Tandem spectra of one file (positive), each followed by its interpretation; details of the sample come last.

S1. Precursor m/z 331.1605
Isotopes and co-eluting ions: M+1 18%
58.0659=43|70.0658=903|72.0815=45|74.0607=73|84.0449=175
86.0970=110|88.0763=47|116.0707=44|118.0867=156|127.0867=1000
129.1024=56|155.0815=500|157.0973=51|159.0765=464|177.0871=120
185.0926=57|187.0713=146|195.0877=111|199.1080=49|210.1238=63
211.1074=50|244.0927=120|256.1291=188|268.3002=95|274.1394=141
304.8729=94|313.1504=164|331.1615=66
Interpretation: C13H23N4O6+; most likely C13H22N4O6 as [M+H]+. No structure assigned. Likely class: Polypeptides. (p = 0.98). Eluted at 5.4 min. CE 35.
Annotated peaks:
- 58.0659 = C3H8N+
- 70.0658 = C4H8N+
- 72.0815 = C4H10N+
- 74.0607 = C3H8NO+
- 84.0449 = C4H6NO+
- 86.0970 = C5H12N+
- 88.0763 = C4H10NO+
- 116.0707 = C5H10NO2+
- 118.0867 = C5H12NO2+
- 127.0867 = C6H11N2O+
- 129.1024 = C6H13N2O+
- 155.0815 = C7H11N2O2+ (loss of C6H12N2O4)
- 157.0973 = C7H13N2O2+ (loss of C6H10N2O4)
- 159.0765 = C6H11N2O3+ (loss of C7H12N2O3)
- 177.0871 = C6H13N2O4+ (loss of C7H10N2O2)
- 185.0926 = C8H13N2O3+ (loss of C5H10N2O3)
- 187.0713 = C7H11N2O4+ (loss of C6H12N2O2)
- 199.1080 = C9H15N2O3+ (loss of C4H8N2O3)
- 210.1238 = C10H16N3O2+ (loss of C3H7NO4)
- 211.1074 = C10H15N2O3+ (loss of C3H8N2O3)
- 244.0927 = C9H14N3O5+ (loss of C4H9NO)
- 256.1291 = C11H18N3O4+ (loss of C2H5NO2)
- 313.1504 = C13H21N4O5+ (loss of H2O)
- 331.1615 = C13H23N4O6+ (precursor)

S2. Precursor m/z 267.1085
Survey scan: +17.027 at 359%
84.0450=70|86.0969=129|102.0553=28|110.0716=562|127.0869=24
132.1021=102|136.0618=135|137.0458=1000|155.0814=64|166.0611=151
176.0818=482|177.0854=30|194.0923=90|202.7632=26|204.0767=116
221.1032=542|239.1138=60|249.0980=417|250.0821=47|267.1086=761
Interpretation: The ion is C11H15N4O4+. Likely class: Carboxylic acids and derivatives. (p = 1.00). Eluted at 5.6 min. CE 35.
Annotated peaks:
- 84.0450 = C4H6NO+ (loss of C7H9N3O3)
- 86.0969 = C5H12N+ (loss of C6H3N3O4)
- 110.0716 = C5H8N3+ (loss of C6H7NO4)
- 137.0458 = C5H5N4O+ (loss of C6H10O3)
- 155.0814 = C7H11N2O2+ (loss of C4H4N2O2)
- 166.0611 = C7H8N3O2+ (loss of C4H7NO2)
- 176.0818 = C9H10N3O+ (loss of C2H5NO3)
- 194.0923 = C9H12N3O2+ (loss of C2H3NO2)
- 204.0767 = C10H10N3O2+ (loss of CH5NO2)
- 221.1032 = C10H13N4O2+ (loss of CH2O2)
- 239.1138 = C10H15N4O3+ (loss of CO)
- 249.0980 = C11H13N4O3+ (loss of H2O)
- 250.0821 = C11H12N3O4+ (loss of NH3)
- 267.1086 = C11H15N4O4+ (precursor)
Chance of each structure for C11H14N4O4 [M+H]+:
- O=C1CCC(C(=O)NC(Cc2cnc[nH]2)C(=O)O)N1 0.14
- O=C(O)CCC1NC(=O)C(Cc2cnc[nH]2)NC1=O (in silico) 0.06
- something else 0.80

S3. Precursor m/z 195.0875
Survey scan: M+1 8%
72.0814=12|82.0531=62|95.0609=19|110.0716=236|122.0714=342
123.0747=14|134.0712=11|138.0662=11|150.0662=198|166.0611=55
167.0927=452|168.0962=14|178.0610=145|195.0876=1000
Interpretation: The ion is C8H11N4O2+. (p = 1.00). Eluted at 5.4 min. CE 35.
Annotated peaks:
- 95.0609 = C5H7N2+ (loss of C3H4N2O2)
- 110.0716 = C5H8N3+ (loss of C3H3NO2)
- 122.0714 = C6H8N3+ (loss of C2H3NO2)
- 150.0662 = C7H8N3O+ (loss of CH3NO)
- 166.0611 = C7H8N3O2+ (loss of CH3N)
- 167.0927 = C7H11N4O+ (loss of CO)
- 178.0610 = C8H8N3O2+ (loss of NH3)
- 195.0876 = C8H11N4O2+ (precursor)

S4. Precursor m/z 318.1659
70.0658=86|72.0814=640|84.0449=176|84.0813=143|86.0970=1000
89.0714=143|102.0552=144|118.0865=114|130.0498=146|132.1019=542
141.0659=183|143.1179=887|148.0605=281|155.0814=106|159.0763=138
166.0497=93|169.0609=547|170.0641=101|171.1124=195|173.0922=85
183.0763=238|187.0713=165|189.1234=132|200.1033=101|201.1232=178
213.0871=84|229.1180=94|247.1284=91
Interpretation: C13H24N3O6+; most likely C13H23N3O6 as [M+H]+. No structure assigned. (p = 0.93). Eluted at 5.6 min. CE 35.
Annotated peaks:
- 70.0658 = C4H8N+
- 72.0814 = C4H10N+
- 84.0449 = C4H6NO+
- 84.0813 = C5H10N+
- 86.0970 = C5H12N+
- 89.0714 = C3H9N2O+
- 102.0552 = C4H8NO2+
- 118.0865 = C5H12NO2+
- 130.0498 = C5H8NO3+ (loss of C8H16N2O3)
- 132.1019 = C6H14NO2+ (loss of C7H10N2O4)
- 141.0659 = C6H9N2O2+ (loss of C7H15NO4)
- 143.1179 = C7H15N2O+ (loss of C6H9NO5)
- 148.0605 = C5H10NO4+ (loss of C8H14N2O2)
- 155.0814 = C7H11N2O2+ (loss of C6H13NO4)
- 159.0763 = C6H11N2O3+ (loss of C7H13NO3)
- 166.0497 = C8H8NO3+ (loss of C5H16N2O3)
- 169.0609 = C7H9N2O3+ (loss of C6H15NO3)
- 171.1124 = C8H15N2O2+ (loss of C5H9NO4)
- 173.0922 = C7H13N2O3+ (loss of C6H11NO3)
- 183.0763 = C8H11N2O3+ (loss of C5H13NO3)
- 187.0713 = C7H11N2O4+ (loss of C6H13NO2)
- 189.1234 = C8H17N2O3+ (loss of C5H7NO3)
- 200.1033 = C8H14N3O3+ (loss of C5H10O3)
- 201.1232 = C9H17N2O3+ (loss of C4H7NO3)
- 213.0871 = C9H13N2O4+ (loss of C4H11NO2)
- 229.1180 = C10H17N2O4+ (loss of C3H7NO2)
- 247.1284 = C10H19N2O5+ (loss of C3H5NO)

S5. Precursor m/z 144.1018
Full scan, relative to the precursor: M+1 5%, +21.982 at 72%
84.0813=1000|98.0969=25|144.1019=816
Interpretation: The ion is C7H14NO2+. (p = 0.98). Eluted at 5.9 min. CE 35.
Annotated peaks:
- 84.0813 = C5H10N+ (loss of C2H4O2)
- 144.1019 = C7H14NO2+ (precursor)

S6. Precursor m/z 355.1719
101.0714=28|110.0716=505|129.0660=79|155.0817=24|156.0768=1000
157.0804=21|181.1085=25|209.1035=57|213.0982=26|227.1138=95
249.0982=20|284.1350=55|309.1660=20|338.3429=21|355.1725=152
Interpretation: C14H23N6O5+; most likely C14H22N6O5 as [M+H]+. No structure assigned. Likely class: Polypeptides. (p = 0.99). Eluted at 5.5 min. CE 35.
Annotated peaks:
- 110.0716 = C5H8N3+
- 129.0660 = C5H9N2O2+
- 156.0768 = C6H10N3O2+ (loss of C8H13N3O3)
- 209.1035 = C9H13N4O2+ (loss of C5H10N2O3)
- 227.1138 = C9H15N4O3+ (loss of C5H8N2O2)
- 284.1350 = C11H18N5O4+ (loss of C3H5NO)
- 355.1725 = C14H23N6O5+ (precursor)
Chance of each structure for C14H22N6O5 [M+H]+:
- CC(N)C(=O)NCC(=O)NC(C)C(=O)NC(Cc1cnc[nH]1)C(=O)O (in silico) 0.12
- something else 0.88

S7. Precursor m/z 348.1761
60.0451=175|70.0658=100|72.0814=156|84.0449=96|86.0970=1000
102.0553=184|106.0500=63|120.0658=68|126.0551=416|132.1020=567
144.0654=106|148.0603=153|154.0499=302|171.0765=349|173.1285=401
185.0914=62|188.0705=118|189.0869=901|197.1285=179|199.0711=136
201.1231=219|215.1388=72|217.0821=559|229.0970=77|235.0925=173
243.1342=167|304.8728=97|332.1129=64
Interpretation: C14H26N3O7+; most likely C14H25N3O7 as [M+H]+. No structure assigned. (p = 0.95). Eluted at 5.5 min. CE 35.
Annotated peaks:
- 60.0451 = C2H6NO+
- 70.0658 = C4H8N+
- 72.0814 = C4H10N+
- 84.0449 = C4H6NO+
- 86.0970 = C5H12N+
- 102.0553 = C4H8NO2+
- 106.0500 = C3H8NO3+
- 120.0658 = C4H10NO3+
- 126.0551 = C6H8NO2+
- 132.1020 = C6H14NO2+
- 144.0654 = C6H10NO3+
- 148.0603 = C5H10NO4+
- 154.0499 = C7H8NO3+ (loss of C7H18N2O4)
- 171.0765 = C7H11N2O3+ (loss of C7H15NO4)
- 173.1285 = C8H17N2O2+ (loss of C6H9NO5)
- 188.0705 = C11H10NO2+ (loss of C3H16N2O5)
- 189.0869 = C7H13N2O4+ (loss of C7H13NO3)
- 197.1285 = C10H17N2O2+ (loss of C4H9NO5)
- 199.0711 = C8H11N2O4+ (loss of C6H15NO3)
- 201.1231 = C9H17N2O3+ (loss of C5H9NO4)
- 215.1388 = C10H19N2O3+ (loss of C4H7NO4)
- 217.0821 = C8H13N2O5+ (loss of C6H13NO2)
- 229.0970 = C13H13N2O2+ (loss of CH13NO5)
- 235.0925 = C8H15N2O6+ (loss of C6H11NO)
- 243.1342 = C11H19N2O4+ (loss of C3H7NO3)

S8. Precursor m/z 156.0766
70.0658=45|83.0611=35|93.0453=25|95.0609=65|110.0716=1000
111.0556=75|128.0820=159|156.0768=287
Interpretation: The ion is C6H10N3O2+. (p = 1.00). Eluted at 5.7 min. CE 35.
Annotated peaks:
- 70.0658 = C4H8N+ (loss of C2H2N2O2)
- 95.0609 = C5H7N2+ (loss of CH3NO2)
- 110.0716 = C5H8N3+ (loss of CH2O2)
- 111.0556 = C5H7N2O+ (loss of CH3NO)
- 128.0820 = C5H10N3O+ (loss of CO)
- 156.0768 = C6H10N3O2+ (precursor)

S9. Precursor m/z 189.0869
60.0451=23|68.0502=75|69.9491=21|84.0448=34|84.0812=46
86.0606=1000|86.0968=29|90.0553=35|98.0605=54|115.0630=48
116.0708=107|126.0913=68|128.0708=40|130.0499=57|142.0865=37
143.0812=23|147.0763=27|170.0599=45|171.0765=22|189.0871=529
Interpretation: The ion is C7H13N2O4+. Likely class: Carboxylic acids and derivatives. May be an in-source fragment. (p = 1.00). Eluted at 5.8 min. CE 35.
Annotated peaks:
- 68.0502 = C4H6N+ (loss of C3H7NO4)
- 84.0812 = C5H10N+ (loss of C2H3NO4)
- 86.0606 = C4H8NO+ (loss of C3H5NO3)
- 98.0605 = C5H8NO+ (loss of C2H5NO3)
- 116.0708 = C5H10NO2+ (loss of C2H3NO2)
- 128.0708 = C6H10NO2+ (loss of CH3NO2)
- 130.0499 = C5H8NO3+ (loss of C2H5NO)
- 189.0871 = C7H13N2O4+ (precursor)

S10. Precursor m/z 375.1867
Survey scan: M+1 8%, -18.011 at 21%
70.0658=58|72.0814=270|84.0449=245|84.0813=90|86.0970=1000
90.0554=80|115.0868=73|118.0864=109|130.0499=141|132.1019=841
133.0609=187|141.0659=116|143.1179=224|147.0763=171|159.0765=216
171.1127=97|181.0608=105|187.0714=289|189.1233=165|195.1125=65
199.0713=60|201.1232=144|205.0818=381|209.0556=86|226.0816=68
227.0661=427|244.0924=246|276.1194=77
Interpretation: C15H27N4O7+; most likely C15H26N4O7 as [M+H]+. No structure assigned. (p = 0.98). Eluted at 5.6 min. CE 35.
Annotated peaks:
- 70.0658 = C4H8N+
- 72.0814 = C4H10N+
- 84.0449 = C4H6NO+
- 84.0813 = C5H10N+
- 86.0970 = C5H12N+
- 90.0554 = C3H8NO2+
- 115.0868 = C5H11N2O+
- 118.0864 = C5H12NO2+
- 130.0499 = C5H8NO3+
- 132.1019 = C6H14NO2+
- 133.0609 = C4H9N2O3+
- 141.0659 = C6H9N2O2+
- 143.1179 = C7H15N2O+
- 147.0763 = C5H11N2O3+
- 159.0765 = C6H11N2O3+
- 171.1127 = C8H15N2O2+
- 181.0608 = C8H9N2O3+ (loss of C7H18N2O4)
- 187.0714 = C7H11N2O4+ (loss of C8H16N2O3)
- 189.1233 = C8H17N2O3+ (loss of C7H10N2O4)
- 195.1125 = C10H15N2O2+ (loss of C5H12N2O5)
- 199.0713 = C8H11N2O4+ (loss of C7H16N2O3)
- 201.1232 = C9H17N2O3+ (loss of C6H10N2O4)
- 205.0818 = C7H13N2O5+ (loss of C8H14N2O2)
- 227.0661 = C9H11N2O5+ (loss of C6H16N2O2)
- 276.1194 = C10H18N3O6+ (loss of C5H9NO)

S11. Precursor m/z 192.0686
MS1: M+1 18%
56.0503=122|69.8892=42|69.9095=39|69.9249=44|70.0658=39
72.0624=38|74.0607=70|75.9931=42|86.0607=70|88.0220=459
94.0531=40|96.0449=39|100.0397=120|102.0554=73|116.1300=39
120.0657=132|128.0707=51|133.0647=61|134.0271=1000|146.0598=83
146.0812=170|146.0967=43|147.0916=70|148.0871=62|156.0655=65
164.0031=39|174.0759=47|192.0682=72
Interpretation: C7H14NO3S+; most likely C7H13NO3S as [M+H]+. No structure assigned. (p = 0.82). Eluted at 5.4 min. CE 35.
Annotated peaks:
- 56.0503 = C3H6N+ (loss of C4H8O3S)
- 74.0607 = C3H8NO+ (loss of C4H6O2S)
- 86.0607 = C4H8NO+ (loss of C3H6O2S)
- 88.0220 = C3H6NS+ (loss of C4H8O3)
- 100.0397 = C4H6NO2+ (loss of C3H8OS)
- 102.0554 = C4H8NO2+ (loss of C3H6OS)
- 120.0657 = C4H10NO3+ (loss of C3H4S)
- 128.0707 = C6H10NO2+ (loss of CH4OS)
- 134.0271 = C4H8NO2S+ (loss of C3H6O)
- 146.0812 = C6H12NO3+ (loss of CH2S)
- 156.0655 = C7H10NO3+ (loss of H4S)
- 192.0682 = C7H14NO3S+ (precursor)

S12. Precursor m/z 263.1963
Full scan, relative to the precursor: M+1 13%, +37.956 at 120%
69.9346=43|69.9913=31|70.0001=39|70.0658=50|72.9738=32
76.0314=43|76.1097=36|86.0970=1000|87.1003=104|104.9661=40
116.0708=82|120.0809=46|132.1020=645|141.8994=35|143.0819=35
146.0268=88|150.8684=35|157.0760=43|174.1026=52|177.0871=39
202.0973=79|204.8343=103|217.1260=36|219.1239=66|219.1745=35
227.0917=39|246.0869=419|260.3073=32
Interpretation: The ion is C12H27N2O4+. Likely class: Carboxylic acids and derivatives. (p = 1.00). Eluted at 5.7 min. CE 35.
Annotated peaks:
- 70.0658 = C4H8N+ (loss of C8H19NO4)
- 86.0970 = C5H12N+ (loss of C7H15NO4)
- 116.0708 = C5H10NO2+ (loss of C7H17NO2)
- 120.0809 = C8H10N+ (loss of C4H17NO4)
- 132.1020 = C6H14NO2+ (loss of C6H13NO2)

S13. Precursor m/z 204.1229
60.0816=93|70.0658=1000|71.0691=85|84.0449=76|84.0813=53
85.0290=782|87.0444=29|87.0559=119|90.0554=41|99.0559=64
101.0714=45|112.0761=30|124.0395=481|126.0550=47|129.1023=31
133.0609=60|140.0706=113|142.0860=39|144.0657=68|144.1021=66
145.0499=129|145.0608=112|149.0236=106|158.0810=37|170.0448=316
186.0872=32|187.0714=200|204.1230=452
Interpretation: The ion is C9H18NO4+. (p = 1.00). Eluted at 5.7 min. CE 35.
Annotated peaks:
- 60.0816 = C3H10N+ (loss of C6H8O4)
- 70.0658 = C4H8N+ (loss of C5H10O4)
- 84.0449 = C4H6NO+ (loss of C5H12O3)
- 84.0813 = C5H10N+ (loss of C4H8O4)
- 85.0290 = C4H5O2+ (loss of C5H13NO2)
- 90.0554 = C3H8NO2+ (loss of C6H10O2)
- 124.0395 = C6H6NO2+ (loss of C3H12O2)
- 126.0550 = C6H8NO2+ (loss of C3H10O2)
- 140.0706 = C7H10NO2+ (loss of C2H8O2)
- 144.0657 = C6H10NO3+ (loss of C3H8O)
- 144.1021 = C7H14NO2+ (loss of C2H4O2)
- 145.0499 = C6H9O4+ (loss of C3H9N)
- 204.1230 = C9H18NO4+ (precursor)

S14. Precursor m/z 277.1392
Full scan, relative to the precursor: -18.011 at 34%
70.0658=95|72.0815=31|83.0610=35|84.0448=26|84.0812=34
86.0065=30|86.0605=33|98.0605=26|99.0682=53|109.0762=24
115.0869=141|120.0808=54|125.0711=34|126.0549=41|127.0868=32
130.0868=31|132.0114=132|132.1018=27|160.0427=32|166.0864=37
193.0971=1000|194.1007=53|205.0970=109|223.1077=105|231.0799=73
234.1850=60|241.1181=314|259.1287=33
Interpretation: C11H21N2O6+; most likely C11H20N2O6 as [M+H]+. No structure assigned. (p = 0.76). Eluted at 5.5 min. CE 35.
Annotated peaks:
- 70.0658 = C4H8N+
- 115.0869 = C5H11N2O+ (loss of C6H10O5)
- 120.0808 = C8H10N+ (loss of C3H11NO6)
- 126.0549 = C6H8NO2+ (loss of C5H13NO4)
- 193.0971 = C10H13N2O2+ (loss of CH8O4)
- 205.0970 = C11H13N2O2+ (loss of H8O4)
- 223.1077 = C11H15N2O3+ (loss of 3 H2O)
- 241.1181 = C11H17N2O4+ (loss of 2 H2O)
Chance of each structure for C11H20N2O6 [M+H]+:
- O=C(NC1C(O)OC(CO)C(O)C1O)C1CCCN1 0.10
- O=C1NCCCC1NCC(=O)C(O)C(O)C(O)CO (in silico) 0.04
- something else 0.86

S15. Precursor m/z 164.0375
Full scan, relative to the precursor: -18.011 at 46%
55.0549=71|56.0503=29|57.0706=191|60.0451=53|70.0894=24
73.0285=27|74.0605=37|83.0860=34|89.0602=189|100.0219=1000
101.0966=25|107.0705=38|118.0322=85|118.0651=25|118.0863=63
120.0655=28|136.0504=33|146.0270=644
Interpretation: C5H10NO3S+; most likely C5H9NO3S as [M+H]+. No structure assigned. Likely class: Carboxylic acids and derivatives. (p = 0.94). Eluted at 5.6 min. CE 35.
Annotated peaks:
- 55.0549 = C4H7+ (loss of CH3NO3S)
- 57.0706 = C4H9+ (loss of CHNO3S)
- 60.0451 = C2H6NO+ (loss of C3H4O2S)
- 89.0602 = C4H9O2+ (loss of CHNOS)
- 100.0219 = C4H6NS+ (loss of CH2O2 + H2O)
- 118.0322 = C4H8NOS+ (loss of CH2O2)
- 146.0270 = C5H8NO2S+ (loss of H2O)

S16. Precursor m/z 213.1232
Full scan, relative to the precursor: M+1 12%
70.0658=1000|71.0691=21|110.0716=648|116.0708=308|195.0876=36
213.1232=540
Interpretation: C10H17N2O3+; most likely C10H16N2O3 as [M+H]+. No structure assigned. Likely class: Carboxylic acids and derivatives. (p = 0.97). Eluted at 5.8 min. CE 35.
Annotated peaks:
- 70.0658 = C4H8N+ (loss of C6H9NO3)
- 116.0708 = C5H10NO2+ (loss of C5H7NO)
- 213.1232 = C10H17N2O3+ (precursor)
Chance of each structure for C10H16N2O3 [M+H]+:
- Pro-Pro, O=C(O)C1CCCN1C(=O)C1CCCN1 0.44
- something else 0.56

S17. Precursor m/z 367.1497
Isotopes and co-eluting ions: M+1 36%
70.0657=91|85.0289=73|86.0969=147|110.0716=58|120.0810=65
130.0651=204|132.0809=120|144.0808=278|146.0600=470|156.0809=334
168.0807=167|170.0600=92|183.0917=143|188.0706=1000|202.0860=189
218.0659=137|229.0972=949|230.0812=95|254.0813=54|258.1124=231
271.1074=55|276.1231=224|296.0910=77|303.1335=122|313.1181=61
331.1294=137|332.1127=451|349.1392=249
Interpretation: Tentative: 1-beta-D-Glucopyranosyl-L-tryptophan (C17H22N2O7, [M+H]+), C1(O)C(O)C(O)C(CO)OC1n1cc(CC(N)C(=O)O)c2ccccc21, or a close isomer. Belongs to Nucleoside and nucleotide analogues. Eluted at 5.5 min. CE 35.
Annotated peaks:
- 85.0289 = C4H5O2+
- 130.0651 = C9H8N+
- 132.0809 = C9H10N+
- 144.0808 = C10H10N+
- 146.0600 = C9H8NO+
- 156.0809 = C11H10N+
- 168.0807 = C12H10N+ (loss of C5H13NO7)
- 170.0600 = C11H8NO+ (loss of C6H15NO6)
- 183.0917 = C12H11N2+ (loss of C5H12O7)
- 188.0706 = C11H10NO2+ (loss of C6H13NO5)
- 202.0860 = C12H12NO2+ (loss of C5H11NO5)
- 218.0659 = C8H12NO6+ (loss of C9H11NO)
- 229.0972 = C13H13N2O2+ (loss of C4H10O5)
- 230.0812 = C13H12NO3+ (loss of C4H11NO4)
- 258.1124 = C15H16NO3+ (loss of C2H7NO4)
- 276.1231 = C15H18NO4+ (loss of C2H5NO3)
- 332.1127 = C17H18NO6+ (loss of H2O + NH3)

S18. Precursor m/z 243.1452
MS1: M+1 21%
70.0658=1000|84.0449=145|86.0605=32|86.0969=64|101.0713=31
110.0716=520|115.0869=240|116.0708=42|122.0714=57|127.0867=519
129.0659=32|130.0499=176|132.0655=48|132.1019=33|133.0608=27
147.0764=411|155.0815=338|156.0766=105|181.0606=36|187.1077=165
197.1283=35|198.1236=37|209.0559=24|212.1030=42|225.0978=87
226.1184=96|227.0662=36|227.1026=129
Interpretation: C10H19N4O3+; most likely C10H18N4O3 as [M+H]+. No structure assigned. (p = 0.78). Eluted at 5.6 min. CE 35.
Annotated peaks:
- 70.0658 = C4H8N+ (loss of C6H11N3O3)
- 84.0449 = C4H6NO+ (loss of C6H13N3O2)
- 86.0969 = C5H12N+ (loss of C5H7N3O3)
- 110.0716 = C5H8N3+ (loss of C5H11NO3)
- 115.0869 = C5H11N2O+ (loss of C5H8N2O2)
- 116.0708 = C5H10NO2+ (loss of C5H9N3O)
- 122.0714 = C6H8N3+ (loss of C4H11NO3)
- 127.0867 = C6H11N2O+ (loss of C4H8N2O2)
- 130.0499 = C5H8NO3+ (loss of C5H11N3)
- 132.0655 = C5H10NO3+ (loss of C5H9N3)
- 147.0764 = C5H11N2O3+ (loss of C5H8N2)
- 155.0815 = C7H11N2O2+ (loss of C3H8N2O)
- 156.0766 = C6H10N3O2+ (loss of C4H9NO)
- 187.1077 = C8H15N2O3+ (loss of C2H4N2)
- 212.1030 = C9H14N3O3+ (loss of CH5N)
- 226.1184 = C10H16N3O3+ (loss of NH3)

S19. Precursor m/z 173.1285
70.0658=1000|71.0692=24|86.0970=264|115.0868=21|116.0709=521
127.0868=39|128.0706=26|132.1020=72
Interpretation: The ion is C8H17N2O2+. (p = 0.93). Eluted at 5.6 min. CE 35.
Annotated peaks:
- 70.0658 = C4H8N+ (loss of C4H9NO2)
- 86.0970 = C5H12N+ (loss of C3H5NO2)
- 116.0709 = C5H10NO2+ (loss of C3H7N)
- 132.1020 = C6H14NO2+ (loss of C2H3N)

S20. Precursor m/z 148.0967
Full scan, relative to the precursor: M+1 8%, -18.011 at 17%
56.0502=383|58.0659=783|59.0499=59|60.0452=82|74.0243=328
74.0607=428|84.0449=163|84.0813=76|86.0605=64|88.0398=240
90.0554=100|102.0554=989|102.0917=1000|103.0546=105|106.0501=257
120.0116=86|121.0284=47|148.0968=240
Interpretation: The ion is C6H14NO3+. Likely class: Carboxylic acids and derivatives. (p = 1.00). Eluted at 5.4 min. CE 35.
Annotated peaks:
- 56.0502 = C3H6N+ (loss of C3H8O3)
- 58.0659 = C3H8N+ (loss of C3H6O3)
- 59.0499 = C3H7O+ (loss of C3H7NO2)
- 60.0452 = C2H6NO+ (loss of C4H8O2)
- 74.0243 = C2H4NO2+ (loss of C4H10O)
- 74.0607 = C3H8NO+ (loss of C3H6O2)
- 84.0449 = C4H6NO+ (loss of C2H8O2)
- 84.0813 = C5H10N+ (loss of CH2O2 + H2O)
- 86.0605 = C4H8NO+ (loss of C2H6O2)
- 88.0398 = C3H6NO2+ (loss of C3H8O)
- 90.0554 = C3H8NO2+ (loss of C3H6O)
- 102.0554 = C4H8NO2+ (loss of C2H6O)
- 102.0917 = C5H12NO+ (loss of CH2O2)
- 106.0501 = C3H8NO3+ (loss of C3H6)
- 148.0968 = C6H14NO3+ (precursor)

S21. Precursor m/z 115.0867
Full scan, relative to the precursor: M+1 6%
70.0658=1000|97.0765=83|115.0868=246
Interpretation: The ion is C5H11N2O+. (p = 0.99). Eluted at 5.6 min. CE 35.
Annotated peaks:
- 70.0658 = C4H8N+ (loss of CH3NO)
- 97.0765 = C5H9N2+ (loss of H2O)
- 115.0868 = C5H11N2O+ (precursor)
Chance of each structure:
- Ornithine, NCCCC(N)C(=O)O as [M+H-H2O]+ 0.30
- prolinamide, NC(=O)C1CCCN1 as [M+H]+ 0.05
- something else 0.65

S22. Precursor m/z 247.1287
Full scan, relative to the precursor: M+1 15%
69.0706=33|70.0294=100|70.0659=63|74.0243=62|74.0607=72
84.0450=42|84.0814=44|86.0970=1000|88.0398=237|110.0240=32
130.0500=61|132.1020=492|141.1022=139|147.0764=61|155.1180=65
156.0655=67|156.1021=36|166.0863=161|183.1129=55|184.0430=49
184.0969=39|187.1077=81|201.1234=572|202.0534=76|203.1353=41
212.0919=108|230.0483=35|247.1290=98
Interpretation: The ion is C10H19N2O5+. (p = 1.00). Eluted at 5.4 min. CE 35.
Annotated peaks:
- 70.0294 = C3H4NO+ (loss of C7H15NO4)
- 70.0659 = C4H8N+ (loss of C6H11NO5)
- 74.0243 = C2H4NO2+ (loss of C8H15NO3)
- 74.0607 = C3H8NO+ (loss of C7H11NO4)
- 84.0450 = C4H6NO+ (loss of C6H13NO4)
- 84.0814 = C5H10N+ (loss of C5H9NO5)
- 86.0970 = C5H12N+ (loss of C5H7NO5)
- 88.0398 = C3H6NO2+ (loss of C7H13NO3)
- 130.0500 = C5H8NO3+ (loss of C5H11NO2)
- 132.1020 = C6H14NO2+ (loss of C4H5NO3)
- 141.1022 = C7H13N2O+ (loss of C3H6O4)
- 147.0764 = C5H11N2O3+ (loss of C5H8O2)
- 155.1180 = C8H15N2O+ (loss of C2H4O4)
- 156.0655 = C7H10NO3+ (loss of C3H9NO2)
- 166.0863 = C9H12NO2+ (loss of CH7NO3)
- 183.1129 = C9H15N2O2+ (loss of CH2O2 + H2O)
- 187.1077 = C8H15N2O3+ (loss of C2H4O2)
- 201.1234 = C9H17N2O3+ (loss of CH2O2)
- 212.0919 = C10H14NO4+ (loss of H2O + NH3)
- 247.1290 = C10H19N2O5+ (precursor)

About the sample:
Organism: Bacteroides fragilis
MS platform: Thermo Q-Exactive HF
Study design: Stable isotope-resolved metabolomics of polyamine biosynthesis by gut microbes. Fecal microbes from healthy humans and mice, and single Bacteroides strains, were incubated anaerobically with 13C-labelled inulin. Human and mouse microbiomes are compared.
Sample: method: HILIC-HRMS; material: microbial cells; strain: ATCC 25285; time: 24 h; treatment: 13C-labelled inulin tracer
Data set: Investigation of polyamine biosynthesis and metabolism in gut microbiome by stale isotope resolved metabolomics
